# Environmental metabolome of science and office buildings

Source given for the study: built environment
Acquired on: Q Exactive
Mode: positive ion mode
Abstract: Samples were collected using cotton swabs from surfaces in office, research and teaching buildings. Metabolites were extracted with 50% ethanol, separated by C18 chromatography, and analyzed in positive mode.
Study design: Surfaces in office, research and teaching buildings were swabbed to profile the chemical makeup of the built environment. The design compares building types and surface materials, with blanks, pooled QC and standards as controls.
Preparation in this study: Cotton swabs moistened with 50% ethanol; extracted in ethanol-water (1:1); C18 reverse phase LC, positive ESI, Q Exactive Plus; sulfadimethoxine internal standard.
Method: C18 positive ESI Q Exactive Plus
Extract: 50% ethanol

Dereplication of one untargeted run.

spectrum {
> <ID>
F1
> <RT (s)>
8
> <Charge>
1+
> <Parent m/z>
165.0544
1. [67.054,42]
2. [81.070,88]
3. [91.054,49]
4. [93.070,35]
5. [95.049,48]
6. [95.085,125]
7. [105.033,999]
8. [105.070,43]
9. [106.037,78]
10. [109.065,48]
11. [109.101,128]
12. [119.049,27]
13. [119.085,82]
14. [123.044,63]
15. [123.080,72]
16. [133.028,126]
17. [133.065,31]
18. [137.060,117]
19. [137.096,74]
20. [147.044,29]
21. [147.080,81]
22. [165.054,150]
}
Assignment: Composition C9H9O3+; not identified further. (p = 1.00).
Peak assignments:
- 165.054 C9H9O3+ precursor
- 137.060 C8H9O2+ loss of CO
- 133.028 C8H5O2+ loss of CH4O
- 123.044 C7H7O2+ loss of C2H2O
- 109.065 C7H9O+ loss of C2O2
- 105.033 C7H5O+ loss of C2H4O2
- 95.049 C6H7O+ loss of C3H2O2
- 91.054 C7H7+ loss of C2H2O3
- 81.070 C6H9+ loss of C3O3
- 67.054 C5H7+ loss of C4H2O3

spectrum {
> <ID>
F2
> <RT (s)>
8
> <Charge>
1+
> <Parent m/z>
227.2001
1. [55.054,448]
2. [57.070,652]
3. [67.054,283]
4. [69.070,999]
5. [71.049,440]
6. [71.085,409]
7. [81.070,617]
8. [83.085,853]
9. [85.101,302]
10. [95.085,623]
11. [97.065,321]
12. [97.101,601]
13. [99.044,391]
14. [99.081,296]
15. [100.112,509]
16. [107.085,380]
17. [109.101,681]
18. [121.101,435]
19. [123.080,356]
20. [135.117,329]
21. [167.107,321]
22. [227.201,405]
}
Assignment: C14H27O2+; most likely C14H26O2 as [M+H]+. No structure assigned. (p = 0.93).
Peak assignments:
- 227.201 C14H27O2+ precursor
- 123.080 C8H11O+ loss of C6H16O
- 121.101 C9H13+ loss of C5H14O2
- 109.101 C8H13+ loss of C6H14O2
- 107.085 C8H11+ loss of C6H16O2
- 99.081 C6H11O+ loss of C8H16O
- 99.044 C5H7O2+ loss of C9H20
- 97.101 C7H13+ loss of C7H14O2
- 97.065 C6H9O+ loss of C8H18O
- 95.085 C7H11+ loss of C7H16O2
- 85.101 C6H13+ loss of C8H14O2
- 83.085 C6H11+ loss of C8H16O2
- 81.070 C6H9+ loss of C8H18O2
- 71.085 C5H11+ loss of C9H16O2
- 71.049 C4H7O+ loss of C10H20O
- 69.070 C5H9+ loss of C9H18O2
- 67.054 C5H7+ loss of C9H20O2
- 57.070 C4H9+ loss of C10H18O2
- 55.054 C4H7+ loss of C10H20O2

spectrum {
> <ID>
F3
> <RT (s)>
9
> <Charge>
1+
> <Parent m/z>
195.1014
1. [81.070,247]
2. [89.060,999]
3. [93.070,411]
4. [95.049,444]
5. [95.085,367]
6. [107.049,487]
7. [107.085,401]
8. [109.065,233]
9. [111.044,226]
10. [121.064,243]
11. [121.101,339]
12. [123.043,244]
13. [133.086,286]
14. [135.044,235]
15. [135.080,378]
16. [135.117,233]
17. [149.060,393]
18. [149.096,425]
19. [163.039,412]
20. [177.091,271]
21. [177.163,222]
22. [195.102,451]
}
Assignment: Composition C11H15O3+; not identified further. (p = 1.00).
Peak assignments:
- 195.102 C11H15O3+ precursor
- 177.091 C11H13O2+ loss of H2O
- 149.096 C10H13O+ loss of CH2O2
- 149.060 C9H9O2+ loss of C2H6O
- 135.080 C9H11O+ loss of C2H4O2
- 135.044 C8H7O2+ loss of C3H8O
- 123.043 C7H7O2+ loss of C4H8O
- 121.101 C9H13+ loss of C2H2O3
- 121.064 C8H9O+ loss of C3H6O2
- 111.044 C6H7O2+ loss of C5H8O
- 109.065 C7H9O+ loss of C4H6O2
- 107.085 C8H11+ loss of C3H4O3
- 107.049 C7H7O+ loss of C4H8O2
- 95.085 C7H11+ loss of C4H4O3
- 95.049 C6H7O+ loss of C5H8O2
- 93.070 C7H9+ loss of C4H6O3
- 81.070 C6H9+ loss of C5H6O3

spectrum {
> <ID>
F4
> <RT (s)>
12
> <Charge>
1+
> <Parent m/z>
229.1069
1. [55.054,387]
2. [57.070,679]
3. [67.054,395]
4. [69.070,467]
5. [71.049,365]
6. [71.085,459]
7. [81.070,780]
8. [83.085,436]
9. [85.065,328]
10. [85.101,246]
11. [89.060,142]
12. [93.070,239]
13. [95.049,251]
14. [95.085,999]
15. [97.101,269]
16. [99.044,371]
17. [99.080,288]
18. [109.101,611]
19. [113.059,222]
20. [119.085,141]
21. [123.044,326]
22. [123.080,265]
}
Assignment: Ion formula probably C11H17O5+. (p = 0.86).
Peak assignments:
- 123.080 C8H11O+ loss of C3H6O4
- 123.044 C7H7O2+ loss of C4H10O3
- 119.085 C9H11+ loss of C2H6O5
- 113.059 C6H9O2+ loss of C5H8O3
- 109.101 C8H13+ loss of C3H4O5
- 99.080 C6H11O+ loss of C5H6O4
- 99.044 C5H7O2+ loss of C6H10O3
- 97.101 C7H13+ loss of C4H4O5
- 95.085 C7H11+ loss of C4H6O5
- 95.049 C6H7O+ loss of C5H10O4
- 93.070 C7H9+ loss of C4H8O5
- 89.060 C4H9O2+ loss of C7H8O3
- 85.101 C6H13+ loss of C5H4O5
- 85.065 C5H9O+ loss of C6H8O4
- 83.085 C6H11+ loss of C5H6O5
- 81.070 C6H9+ loss of C5H8O5
- 71.085 C5H11+ loss of C6H6O5
- 71.049 C4H7O+ loss of C7H10O4
- 69.070 C5H9+ loss of C6H8O5
- 67.054 C5H7+ loss of C6H10O5
- 57.070 C4H9+ loss of C7H8O5
- 55.054 C4H7+ loss of C7H10O5

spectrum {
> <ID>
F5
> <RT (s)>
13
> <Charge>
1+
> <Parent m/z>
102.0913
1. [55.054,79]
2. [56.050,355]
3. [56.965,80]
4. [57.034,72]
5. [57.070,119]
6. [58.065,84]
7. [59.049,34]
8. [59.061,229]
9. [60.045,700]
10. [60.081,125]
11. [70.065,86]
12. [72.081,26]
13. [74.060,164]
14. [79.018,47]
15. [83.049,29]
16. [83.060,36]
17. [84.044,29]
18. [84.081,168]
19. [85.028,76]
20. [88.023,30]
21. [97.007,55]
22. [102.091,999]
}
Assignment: Composition C5H12NO+; not identified further. (p = 1.00).
Peak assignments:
- 102.091 C5H12NO+ precursor
- 84.081 C5H10N+ loss of H2O
- 74.060 C3H8NO+ loss of C2H4
- 70.065 C4H8N+ loss of CH4O
- 60.081 C3H10N+ loss of C2H2O
- 60.045 C2H6NO+ loss of C3H6
- 59.049 C3H7O+ loss of C2H5N
- 58.065 C3H8N+ loss of C2H4O
- 57.070 C4H9+ loss of CH3NO
- 57.034 C3H5O+ loss of C2H7N
- 56.050 C3H6N+ loss of C2H6O
- 55.054 C4H7+ loss of CH5NO

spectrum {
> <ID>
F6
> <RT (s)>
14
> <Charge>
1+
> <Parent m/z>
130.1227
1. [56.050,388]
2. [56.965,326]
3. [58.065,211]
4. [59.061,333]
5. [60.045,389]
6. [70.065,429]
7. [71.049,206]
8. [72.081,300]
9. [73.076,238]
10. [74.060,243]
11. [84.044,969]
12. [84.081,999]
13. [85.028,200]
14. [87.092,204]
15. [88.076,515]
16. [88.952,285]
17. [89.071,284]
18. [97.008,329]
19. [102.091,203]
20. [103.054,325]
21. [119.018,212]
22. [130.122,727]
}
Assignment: C7H16NO+; most likely C7H15NO as [M+H]+. No structure assigned. (p = 0.91).
Peak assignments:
- 130.122 C7H16NO+ precursor
- 102.091 C5H12NO+ loss of C2H4
- 88.076 C4H10NO+ loss of C3H6
- 84.081 C5H10N+ loss of C2H6O
- 74.060 C3H8NO+ loss of C4H8
- 72.081 C4H10N+ loss of C3H6O
- 71.049 C4H7O+ loss of C3H9N
- 70.065 C4H8N+ loss of C3H8O
- 60.045 C2H6NO+ loss of C5H10
- 58.065 C3H8N+ loss of C4H8O
- 56.050 C3H6N+ loss of C4H10O
Structure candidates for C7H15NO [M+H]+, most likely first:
- OCCN1CCCCC1 33%
- 5-methylhexan-2-one oxime, CC(CCC(C)C)=NO 4%
- not listed 63%

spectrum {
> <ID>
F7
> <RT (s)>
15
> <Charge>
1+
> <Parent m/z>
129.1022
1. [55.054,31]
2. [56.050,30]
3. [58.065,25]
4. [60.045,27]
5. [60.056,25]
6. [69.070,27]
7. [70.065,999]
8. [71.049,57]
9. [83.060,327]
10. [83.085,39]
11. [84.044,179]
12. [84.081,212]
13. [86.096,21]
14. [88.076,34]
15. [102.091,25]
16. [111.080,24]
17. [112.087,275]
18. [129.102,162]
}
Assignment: Composition C6H13N2O+; not identified further. (p = 1.00).
Peak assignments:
- 129.102 C6H13N2O+ precursor
- 84.081 C5H10N+ loss of CH3NO
- 84.044 C4H6NO+ loss of C2H7N
- 83.060 C4H7N2+ loss of C2H6O
- 71.049 C4H7O+ loss of C2H6N2
- 70.065 C4H8N+ loss of C2H5NO

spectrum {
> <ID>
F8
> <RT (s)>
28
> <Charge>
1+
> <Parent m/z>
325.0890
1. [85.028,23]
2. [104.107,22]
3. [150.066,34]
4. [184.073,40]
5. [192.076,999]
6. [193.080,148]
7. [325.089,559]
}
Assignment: C13H18NaO8+; most likely C13H18O8 as [M+Na]+. No structure assigned. Likely class: Organooxygen compounds. This ion alone may not settle the call. (p = 0.92)

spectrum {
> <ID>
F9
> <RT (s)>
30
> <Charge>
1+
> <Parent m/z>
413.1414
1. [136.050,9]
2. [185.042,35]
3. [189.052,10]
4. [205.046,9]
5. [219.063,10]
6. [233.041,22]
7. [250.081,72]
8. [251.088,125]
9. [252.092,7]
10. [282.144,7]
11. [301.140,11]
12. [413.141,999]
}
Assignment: C17H26NaO10+; most likely C17H26O10 as [M+Na]+. No structure assigned. (p = 0.98).
Peak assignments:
- 413.141 C17H26NaO10+ precursor
- 301.140 C16H22NaO4+ loss of CH4O6
- 251.088 C11H16NaO5+ loss of C6H10O5
- 250.081 C11H15NaO5+•
- 233.041 C10H10NaO5+ loss of C7H16O5
- 219.063 C10H12NaO4+ loss of C7H14O6
- 205.046 C9H10NaO4+
- 189.052 C9H10NaO3+
- 185.042 C6H10NaO5+
Structure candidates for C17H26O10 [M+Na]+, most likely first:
- COc1cc(CC(O)CO)cc(OC)c1OC1OC(CO)C(O)C(O)C1O 30%
- not listed 70%

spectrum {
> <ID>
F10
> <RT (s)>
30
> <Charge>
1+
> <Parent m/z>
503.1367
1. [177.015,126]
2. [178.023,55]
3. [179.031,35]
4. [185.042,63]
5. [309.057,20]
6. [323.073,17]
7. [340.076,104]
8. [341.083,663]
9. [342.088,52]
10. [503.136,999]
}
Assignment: C19H28NaO14+; most likely C19H28O14 as [M+Na]+. No structure assigned. Likely class: Organooxygen compounds. (p = 0.99).
Peak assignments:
- 503.136 C19H28NaO14+ precursor
- 341.083 C13H18NaO9+ loss of C6H10O5
- 340.076 C13H17NaO9+•
- 185.042 C6H10NaO5+
- 179.031 C7H8NaO4+
- 177.015 C7H6NaO4+
Structure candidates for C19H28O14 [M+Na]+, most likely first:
- COc1cc(O)cc(OC2OC(CO)C(O)C(O)C2O)c1OC1OC(CO)C(O)C(O)C1O (in silico) 11%
- COc1c(OC2OC(CO)C(O)C(O)C2O)ccc(OC2OC(CO)C(O)C(O)C2O)c1O (in silico) 4%
- COc1cc(OC2OC(CO)C(O)C(O)C2O)cc(O)c1OC1OC(CO)C(O)C(O)C1O (in silico) 4%
- not listed 81%

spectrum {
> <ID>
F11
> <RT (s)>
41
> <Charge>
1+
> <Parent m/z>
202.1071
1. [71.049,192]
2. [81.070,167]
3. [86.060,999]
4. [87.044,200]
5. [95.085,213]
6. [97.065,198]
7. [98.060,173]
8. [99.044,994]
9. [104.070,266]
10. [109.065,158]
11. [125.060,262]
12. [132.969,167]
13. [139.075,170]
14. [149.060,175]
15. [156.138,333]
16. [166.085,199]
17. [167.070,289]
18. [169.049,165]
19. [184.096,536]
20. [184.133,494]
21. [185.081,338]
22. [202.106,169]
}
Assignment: Composition C9H16NO4+; not identified further. (p = 0.99).
Peak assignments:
- 202.106 C9H16NO4+ precursor
- 185.081 C9H13O4+ loss of NH3
- 184.096 C9H14NO3+ loss of H2O
- 167.070 C9H11O3+ loss of H2O + NH3
- 166.085 C9H12NO2+ loss of 2 H2O
- 149.060 C9H9O2+ loss of 2 H2O + NH3
- 139.075 C8H11O2+ loss of CH5NO2
- 125.060 C7H9O2+ loss of C2H7NO2
- 109.065 C7H9O+ loss of C2H7NO3
- 104.070 C4H10NO2+ loss of C5H6O2
- 99.044 C5H7O2+ loss of C4H9NO2
- 98.060 C5H8NO+ loss of C4H8O3
- 97.065 C6H9O+ loss of C3H7NO3
- 95.085 C7H11+ loss of C2H5NO4
- 87.044 C4H7O2+ loss of C5H9NO2
- 86.060 C4H8NO+ loss of C5H8O3
- 81.070 C6H9+ loss of C3H7NO4
- 71.049 C4H7O+ loss of C5H9NO3

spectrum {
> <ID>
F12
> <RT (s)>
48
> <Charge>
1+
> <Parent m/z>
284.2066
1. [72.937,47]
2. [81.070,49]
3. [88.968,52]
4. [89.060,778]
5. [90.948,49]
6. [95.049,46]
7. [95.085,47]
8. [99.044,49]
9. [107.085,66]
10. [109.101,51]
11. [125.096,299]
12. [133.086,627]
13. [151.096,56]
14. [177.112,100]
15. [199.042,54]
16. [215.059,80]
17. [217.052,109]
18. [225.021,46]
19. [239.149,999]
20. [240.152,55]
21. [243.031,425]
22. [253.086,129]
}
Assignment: C12H30NO6+; most likely C12H26O6 as [M+NH4]+. No structure assigned. (p = 0.92).
Peak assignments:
- 239.149 C10H23O6+ loss of C2H7N
- 151.096 C6H15O4+ loss of C6H15NO2
- 133.086 C6H13O3+ loss of C6H17NO3
- 125.096 C8H13O+ loss of C4H17NO5
- 109.101 C8H13+ loss of C4H17NO6
- 107.085 C8H11+ loss of C4H19NO6
- 99.044 C5H7O2+ loss of C7H23NO4
- 95.085 C7H11+ loss of C5H19NO6
- 95.049 C6H7O+ loss of C6H23NO5
- 89.060 C4H9O2+ loss of C8H21NO4
- 81.070 C6H9+

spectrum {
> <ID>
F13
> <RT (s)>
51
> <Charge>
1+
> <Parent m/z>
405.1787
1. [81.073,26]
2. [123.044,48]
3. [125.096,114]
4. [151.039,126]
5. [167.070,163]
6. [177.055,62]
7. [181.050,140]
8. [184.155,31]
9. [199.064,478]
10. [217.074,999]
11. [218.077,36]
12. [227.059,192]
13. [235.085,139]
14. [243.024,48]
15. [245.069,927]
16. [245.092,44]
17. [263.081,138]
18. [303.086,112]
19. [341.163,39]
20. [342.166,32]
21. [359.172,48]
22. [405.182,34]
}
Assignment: No confident match or formula.

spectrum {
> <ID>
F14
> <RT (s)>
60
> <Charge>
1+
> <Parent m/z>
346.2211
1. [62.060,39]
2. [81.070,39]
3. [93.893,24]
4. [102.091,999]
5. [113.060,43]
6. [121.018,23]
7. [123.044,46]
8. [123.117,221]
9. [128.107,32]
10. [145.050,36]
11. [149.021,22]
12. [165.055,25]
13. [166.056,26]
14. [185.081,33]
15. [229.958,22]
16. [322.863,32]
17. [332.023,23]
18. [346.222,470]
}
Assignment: C17H32NO6+; most likely C17H31NO6 as [M+H]+. No structure assigned. (p = 0.97).
Peak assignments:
- 346.222 C17H32NO6+ precursor
- 123.117 C9H15+
- 123.044 C7H7O2+
- 113.060 C6H9O2+
- 102.091 C5H12NO+
Structure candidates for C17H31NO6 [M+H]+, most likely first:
- CC1(C)CC(OC(=O)CCC(=O)OCCO)CC(C)(C)N1CCO (in silico) 16%
- CC1(C)CC(OCCOC(=O)CCC(=O)O)CC(C)(C)N1CCO (in silico) 5%
- not listed 79%

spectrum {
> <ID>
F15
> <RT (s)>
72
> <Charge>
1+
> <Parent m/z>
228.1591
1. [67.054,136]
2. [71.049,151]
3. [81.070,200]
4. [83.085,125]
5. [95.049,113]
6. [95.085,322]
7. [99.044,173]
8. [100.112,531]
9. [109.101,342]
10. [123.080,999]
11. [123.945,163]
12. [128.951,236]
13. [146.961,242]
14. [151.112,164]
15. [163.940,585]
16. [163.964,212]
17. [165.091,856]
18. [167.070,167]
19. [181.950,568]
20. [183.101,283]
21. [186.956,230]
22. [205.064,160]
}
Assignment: Composition C12H22NO3+; not identified further. (p = 0.99).
Peak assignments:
- 183.101 C10H15O3+ loss of C2H7N
- 165.091 C10H13O2+ loss of C2H9NO
- 151.112 C10H15O+ loss of C2H7NO2
- 123.080 C8H11O+ loss of C4H11NO2
- 109.101 C8H13+ loss of C4H9NO3
- 99.044 C5H7O2+ loss of C7H15NO
- 95.085 C7H11+ loss of C5H11NO3
- 95.049 C6H7O+ loss of C6H15NO2
- 83.085 C6H11+ loss of C6H11NO3
- 81.070 C6H9+ loss of C6H13NO3
- 71.049 C4H7O+ loss of C8H15NO2
- 67.054 C5H7+ loss of C7H15NO3

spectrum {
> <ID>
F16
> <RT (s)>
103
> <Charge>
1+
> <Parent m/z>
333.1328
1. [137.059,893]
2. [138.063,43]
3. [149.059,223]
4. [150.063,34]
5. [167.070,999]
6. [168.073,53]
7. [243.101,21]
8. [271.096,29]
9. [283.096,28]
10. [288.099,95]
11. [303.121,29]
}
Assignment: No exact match. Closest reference: Epiafzelechin Trimethyl Ether, COc1ccc(C2Oc3cc(OC)cc(OC)c3CC2O)cc1 ([M+H]+ 317.1384), shifted by +15.9949 (+O). (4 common, 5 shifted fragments) So [M+H]+ of C18H20O6. The link is tentative.
Peak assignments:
- 167.070 C9H11O3+ loss of C9H10O3
- 137.059 C8H9O2+ loss of C10H12O4

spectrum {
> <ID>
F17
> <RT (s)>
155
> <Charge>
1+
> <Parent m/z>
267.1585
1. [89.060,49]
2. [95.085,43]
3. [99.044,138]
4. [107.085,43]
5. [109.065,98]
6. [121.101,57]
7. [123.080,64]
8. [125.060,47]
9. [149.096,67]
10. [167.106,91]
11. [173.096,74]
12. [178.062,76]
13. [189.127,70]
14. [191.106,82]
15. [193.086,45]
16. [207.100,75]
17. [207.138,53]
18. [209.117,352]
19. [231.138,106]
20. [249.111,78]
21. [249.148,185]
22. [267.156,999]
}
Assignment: Unassigned.

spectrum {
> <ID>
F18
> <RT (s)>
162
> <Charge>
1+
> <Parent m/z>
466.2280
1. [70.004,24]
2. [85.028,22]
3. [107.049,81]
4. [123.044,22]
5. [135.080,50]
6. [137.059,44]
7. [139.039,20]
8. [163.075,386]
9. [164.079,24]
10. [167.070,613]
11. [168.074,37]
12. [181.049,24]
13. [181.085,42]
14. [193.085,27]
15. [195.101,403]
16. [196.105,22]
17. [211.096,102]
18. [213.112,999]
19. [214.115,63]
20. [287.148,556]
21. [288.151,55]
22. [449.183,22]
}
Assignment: C20H36NO11+; most likely C20H32O11 as [M+NH4]+. No structure assigned. (p = 1.00).
Peak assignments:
- 287.148 C14H23O6+ loss of C6H13NO5
- 213.112 C11H17O4+
- 211.096 C11H15O4+
- 195.101 C11H15O3+
- 181.085 C10H13O3+
- 167.070 C9H11O3+
- 163.075 C10H11O2+
- 137.059 C8H9O2+
- 135.080 C9H11O+
- 107.049 C7H7O+
Structure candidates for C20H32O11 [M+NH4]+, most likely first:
- COc1cc(CCCO)cc(OC)c1OC(CO)COC1OC(CO)C(O)C(O)C1O (in silico) 14%
- COc1cc(OC(CO)COC2OC(CO)C(O)C(O)C2O)c(OC)cc1CCCO 6%
- not listed 80%

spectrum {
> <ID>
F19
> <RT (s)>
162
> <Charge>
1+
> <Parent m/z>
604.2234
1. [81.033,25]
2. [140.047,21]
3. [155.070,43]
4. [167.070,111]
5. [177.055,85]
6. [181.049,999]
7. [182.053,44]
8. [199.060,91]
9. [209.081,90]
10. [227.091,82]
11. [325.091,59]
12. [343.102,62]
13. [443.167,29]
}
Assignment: C26H38NO15+; most likely C26H34O15 as [M+NH4]+. No structure assigned. Likely class: Tannins. (p = 1.00).
Peak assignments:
- 343.102 C15H19O9+
- 325.091 C15H17O8+
- 227.091 C11H15O5+
- 209.081 C11H13O4+
- 199.060 C9H11O5+
- 181.049 C9H9O4+
- 177.055 C10H9O3+
- 167.070 C9H11O3+
- 155.070 C8H11O3+
Structure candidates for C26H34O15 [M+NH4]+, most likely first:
- COc1cc(C(=O)OCC2OC(OC(CO)C(O)c3cc(OC)c(O)c(OC)c3)C(O)C(O)C2O)cc(OC)c1O 45%
- COc1cc(C(=O)OCC2OC(Oc3c(OC)cc(C(O)C(O)CO)cc3OC)C(O)C(O)C2O)cc(OC)c1O (in silico) 10%
- not listed 45%

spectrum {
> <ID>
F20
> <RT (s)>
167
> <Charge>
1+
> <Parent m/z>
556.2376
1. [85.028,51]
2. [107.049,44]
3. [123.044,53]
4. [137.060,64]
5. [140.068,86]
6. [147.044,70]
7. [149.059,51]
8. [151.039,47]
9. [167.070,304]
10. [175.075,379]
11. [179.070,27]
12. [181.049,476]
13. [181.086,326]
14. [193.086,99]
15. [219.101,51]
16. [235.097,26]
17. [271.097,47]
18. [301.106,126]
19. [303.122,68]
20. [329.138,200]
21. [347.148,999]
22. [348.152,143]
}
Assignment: C26H38NO12+; most likely C26H34O12 as [M+NH4]+. No structure assigned. Likely class: 2-arylbenzofuran flavonoids. (p = 0.98).
Peak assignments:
- 347.148 C19H23O6+
- 329.138 C19H21O5+
- 303.122 C17H19O5+
- 301.106 C17H17O5+
- 271.097 C16H15O4+
- 219.101 C13H15O3+
- 193.086 C11H13O3+
- 181.086 C10H13O3+
- 181.049 C9H9O4+
- 175.075 C11H11O2+
- 167.070 C9H11O3+
- 151.039 C8H7O3+
- 149.059 C9H9O2+
- 147.044 C9H7O2+
- 137.060 C8H9O2+
- 123.044 C7H7O2+
- 107.049 C7H7O+
- 85.028 C4H5O2+

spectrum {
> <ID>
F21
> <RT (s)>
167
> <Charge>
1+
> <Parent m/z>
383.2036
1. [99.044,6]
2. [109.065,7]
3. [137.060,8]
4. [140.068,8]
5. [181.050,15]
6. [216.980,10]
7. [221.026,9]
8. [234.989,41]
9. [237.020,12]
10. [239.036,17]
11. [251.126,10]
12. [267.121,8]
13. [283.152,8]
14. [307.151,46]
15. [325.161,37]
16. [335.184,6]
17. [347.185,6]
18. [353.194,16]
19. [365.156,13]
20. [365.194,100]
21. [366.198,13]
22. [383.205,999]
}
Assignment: C18H32NaO7+; most likely C18H32O7 as [M+Na]+. No structure assigned. (p = 0.92).
Peak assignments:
- 383.205 C18H32NaO7+ precursor
- 365.194 C18H30NaO6+ loss of H2O
- 353.194 C17H30NaO6+ loss of CH2O
- 325.161 C15H26NaO6+ loss of C3H6O
- 307.151 C15H24NaO5+ loss of C3H8O2
- 283.152 C13H24NaO5+ loss of C5H8O2
- 181.050 C9H9O4+
- 137.060 C8H9O2+
- 109.065 C7H9O+
- 99.044 C5H7O2+

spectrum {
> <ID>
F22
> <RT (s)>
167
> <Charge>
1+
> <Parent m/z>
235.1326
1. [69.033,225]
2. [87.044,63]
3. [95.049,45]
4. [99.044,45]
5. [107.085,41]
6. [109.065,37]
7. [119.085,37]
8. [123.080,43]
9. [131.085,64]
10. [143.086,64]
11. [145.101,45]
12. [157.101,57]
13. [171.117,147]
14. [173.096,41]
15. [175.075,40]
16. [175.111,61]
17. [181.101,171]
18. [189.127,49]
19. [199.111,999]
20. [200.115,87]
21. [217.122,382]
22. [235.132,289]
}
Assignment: Composition C14H19O3+; not identified further. (p = 1.00).
Peak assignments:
- 235.132 C14H19O3+ precursor
- 217.122 C14H17O2+ loss of H2O
- 199.111 C14H15O+ loss of 2 H2O
- 189.127 C13H17O+ loss of CH2O2
- 181.101 C14H13+ loss of 3 H2O
- 175.111 C12H15O+ loss of C2H4O2
- 175.075 C11H11O2+ loss of C3H8O
- 173.096 C12H13O+ loss of C2H6O2
- 171.117 C13H15+ loss of CH2O2 + H2O
- 157.101 C12H13+ loss of C2H6O3
- 145.101 C11H13+ loss of C3H6O3
- 143.086 C11H11+ loss of C3H8O3
- 131.085 C10H11+ loss of C4H8O3
- 123.080 C8H11O+ loss of C6H8O2
- 107.085 C8H11+ loss of C6H8O3
- 99.044 C5H7O2+ loss of C9H12O
- 95.049 C6H7O+ loss of C8H12O2
- 87.044 C4H7O2+ loss of C10H12O
- 69.033 C4H5O+ loss of C10H14O2

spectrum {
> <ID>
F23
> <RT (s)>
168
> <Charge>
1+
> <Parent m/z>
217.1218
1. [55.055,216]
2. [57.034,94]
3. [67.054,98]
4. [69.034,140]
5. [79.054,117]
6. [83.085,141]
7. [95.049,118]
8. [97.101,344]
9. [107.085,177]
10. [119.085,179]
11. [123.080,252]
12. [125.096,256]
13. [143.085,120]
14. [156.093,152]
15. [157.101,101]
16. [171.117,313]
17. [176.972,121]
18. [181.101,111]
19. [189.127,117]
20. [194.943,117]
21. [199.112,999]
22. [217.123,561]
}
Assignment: Composition C14H17O2+; not identified further. (p = 0.99).
Peak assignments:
- 217.123 C14H17O2+ precursor
- 199.112 C14H15O+ loss of H2O
- 189.127 C13H17O+ loss of CO
- 181.101 C14H13+ loss of 2 H2O
- 171.117 C13H15+ loss of CH2O2
- 157.101 C12H13+ loss of C2H4O2
- 156.093 C12H12+•
- 143.085 C11H11+ loss of C3H6O2
- 125.096 C8H13O+ loss of C6H4O
- 123.080 C8H11O+ loss of C6H6O
- 119.085 C9H11+ loss of C5H6O2
- 107.085 C8H11+ loss of C6H6O2
- 97.101 C7H13+ loss of C7H4O2
- 95.049 C6H7O+ loss of C8H10O
- 83.085 C6H11+ loss of C8H6O2
- 79.054 C6H7+ loss of C8H10O2
- 69.034 C4H5O+ loss of C10H12O
- 67.054 C5H7+ loss of C9H10O2
- 57.034 C3H5O+ loss of C11H12O
- 55.055 C4H7+ loss of C10H10O2

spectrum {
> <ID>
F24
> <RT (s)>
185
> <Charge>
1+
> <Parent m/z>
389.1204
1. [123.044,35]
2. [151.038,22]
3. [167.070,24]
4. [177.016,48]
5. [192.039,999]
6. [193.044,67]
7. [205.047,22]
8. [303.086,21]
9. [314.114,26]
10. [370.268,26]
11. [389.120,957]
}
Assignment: C18H22NaO8+; most likely C18H22O8 as [M+Na]+. No structure assigned. (p = 0.97).
Peak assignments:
- 389.120 C18H22NaO8+ precursor
- 192.039 C8H9NaO4+•
- 177.016 C7H6NaO4+
Structure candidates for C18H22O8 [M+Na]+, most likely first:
- COc1cc(C(O)C(CO)Oc2c(OC)cc(O)cc2OC)ccc1O 14%
- COc1cc(C(O)COc2c(OC)cc(O)cc2OC)cc(OC)c1O (in silico) 3%
- not listed 83%

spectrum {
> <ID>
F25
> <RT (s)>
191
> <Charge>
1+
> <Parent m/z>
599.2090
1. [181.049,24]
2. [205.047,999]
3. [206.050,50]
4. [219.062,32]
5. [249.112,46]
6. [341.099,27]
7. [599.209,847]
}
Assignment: C29H36NaO12+; most likely C29H36O12 as [M+Na]+. No structure assigned. (p = 0.99).
Peak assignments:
- 599.209 C29H36NaO12+ precursor
- 249.112 C14H17O4+
- 205.047 C9H10NaO4+
